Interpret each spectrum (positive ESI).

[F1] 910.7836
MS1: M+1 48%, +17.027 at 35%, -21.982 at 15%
67.055:43[C5H7+] 69.071:49[C5H9+] 71.086:47[C5H11+] 81.070:81[C6H9+] 83.086:62[C6H11+] 85.102:31[C6H13+] 91.055:26[C7H7+] 91.058:39 93.070:33[C7H9+] 95.086:100[C7H11+] 97.102:46[C7H13+] 109.101:59[C8H13+] 111.117:23[C8H15+] 119.086:26[C9H11+] 121.101:49[C9H13+] 123.117:33 131.085:23[C10H11+] 135.117:37[C10H15+]
Annotation: Tentative composition C58H104NO6+. Eluted at 1240 s. Collision energy 30.

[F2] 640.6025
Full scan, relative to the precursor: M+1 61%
57.071:16[C4H9+] 71.086:16[C5H11+] 81.070:18[C6H9+] 83.086:16[C6H11+] 95.086:27[C7H11+] 97.102:14[C7H13+] 109.101:27[C8H13+] 111.117:14[C8H15+] 123.117:16 135.117:34[C10H15+] 147.117:46[C11H15+] 149.132:19[C11H17+] 161.132:41[C12H17+] 175.148:23[C13H19+] 215.179:14[C16H23+] 243.210:15[C18H27+] 369.351:100 370.354:29
Annotation: [M+NH4]+ of CE 16:1, C43H74O2 (rule-based lipid annotation). Eluted at 1241 s. Collision energy 30.

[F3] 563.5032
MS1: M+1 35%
55.055:32[C4H7+] 57.034:15[C3H5O+] 57.071:100[C4H9+] 67.055:37[C5H7+] 69.071:83[C5H9+] 71.086:82[C5H11+] 81.070:69[C6H9+] 83.086:85[C6H11+] 85.102:60[C6H13+] 89.060:30 95.086:85[C7H11+] 97.102:62[C7H13+] 109.101:49[C8H13+] 111.117:29[C8H15+] 121.101:28[C9H13+] 123.117:29 133.086:14 135.117:21[C10H15+]
Annotation: Composition C36H67O4+; not identified further. Eluted at 1240 s. Collision energy 30.

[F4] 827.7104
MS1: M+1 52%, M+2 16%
69.071:38[C5H9+] 71.086:89[C5H11+] 81.070:65[C6H9+] 83.086:67[C6H11+] 85.102:59[C6H13+] 95.086:100[C7H11+] 96.089:26 97.101:51[C7H13+] 109.101:73[C8H13+] 111.117:26[C8H15+] 123.117:40 523.471:35 549.487:48[C33H66NaO4+] 550.491:37 551.494:51 552.497:34 571.469:34[C35H64NaO4+] 827.709:96[C51H96NaO6+ precursor]
Annotation: Tentative composition C51H96NaO6+. Eluted at 1242 s. Collision energy 30.

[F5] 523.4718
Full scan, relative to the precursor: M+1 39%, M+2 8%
55.055:7[C4H7+] 57.071:100[C4H9+] 67.055:20[C5H7+] 69.071:28[C5H9+] 71.086:95[C5H11+] 81.070:41[C6H9+] 83.086:32[C6H11+] 85.102:63[C6H13+] 95.086:73[C7H11+] 97.101:26[C7H13+] 99.117:5[C7H15+] 109.101:47[C8H13+] 111.117:12[C8H15+] 123.117:23 137.132:9[C10H17+] 211.205:12[C14H27O+] 239.237:6[C16H31O+] 523.471:16[C33H63O4+ precursor]
Annotation: Composition C33H63O4+; not identified further. Co-elutes with F4, which gives this ion as a fragment: possibly formed in the source. Eluted at 1240 s. Collision energy 30.

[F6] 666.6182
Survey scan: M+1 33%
71.086:15[C5H11+] 81.070:18[C6H9+] 83.086:15[C6H11+] 95.086:25[C7H11+] 97.102:13[C7H13+] 109.101:28[C8H13+] 121.101:14[C9H13+] 123.117:15 135.117:37[C10H15+] 147.117:47[C11H15+] 149.132:20[C11H17+] 161.132:45[C12H17+] 175.148:25[C13H19+] 189.163:12[C14H21+] 215.179:15[C16H23+] 243.210:16[C18H27+] 369.351:100 370.354:31
Annotation: [M+NH4]+ of CE 18:2, C45H76O2 (rule-based lipid annotation). Eluted at 1243 s. Collision energy 30.

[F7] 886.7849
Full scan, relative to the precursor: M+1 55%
67.055:43[C5H7+] 69.071:44[C5H9+] 71.086:24[C5H11+] 81.070:87[C6H9+] 83.086:56[C6H11+] 93.070:23[C7H9+] 95.086:100[C7H11+] 97.102:41[C7H13+] 109.101:57[C8H13+] 111.117:21[C8H15+] 121.101:43[C9H13+] 123.117:37 135.117:39[C10H15+] 137.132:20[C10H17+] 149.132:21[C11H17+] 587.502:28[C38H67O4+] 589.518:26[C38H69O4+] 601.518:24[C39H69O4+]
Annotation: triacylglycerol; TG 53:4; C56H100O6; [M+NH4]+. Eluted at 1243 s. Collision energy 30.

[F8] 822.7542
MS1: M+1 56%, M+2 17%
67.055:27[C5H7+] 69.071:45[C5H9+] 71.086:71[C5H11+] 81.070:57[C6H9+] 83.086:61[C6H11+] 85.102:54[C6H13+] 95.086:100[C7H11+] 97.101:40[C7H13+] 109.101:61[C8H13+] 111.117:23[C8H15+] 123.117:36 211.205:21[C14H27O+] 239.237:22[C16H31O+] 523.471:53[C33H63O4+] 549.487:87[C35H65O4+] 550.490:34 551.502:25 577.518:41[C37H69O4+]
Annotation: [M+NH4]+ of TG 48:1, C51H96O6 (rule-based lipid annotation). Sum composition; the individual chains are not resolved. Eluted at 1242 s. Collision energy 30.

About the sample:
Sample origin: Cricetulus griseus
MS platform: Thermo Q Exactive Orbitrap
Material: Golgi membrane from CHO cells
Extract: acidified chloroform/methanol (1:2)
This injection: Golgi membrane sample; chromatography: Reversed phase; ACQUITY BEH C8 column (2.1 × 100 mm, 1.7 µm)
Data set: Analysis of short chain phosphatidylcholine (PC) on the Golgi membrane
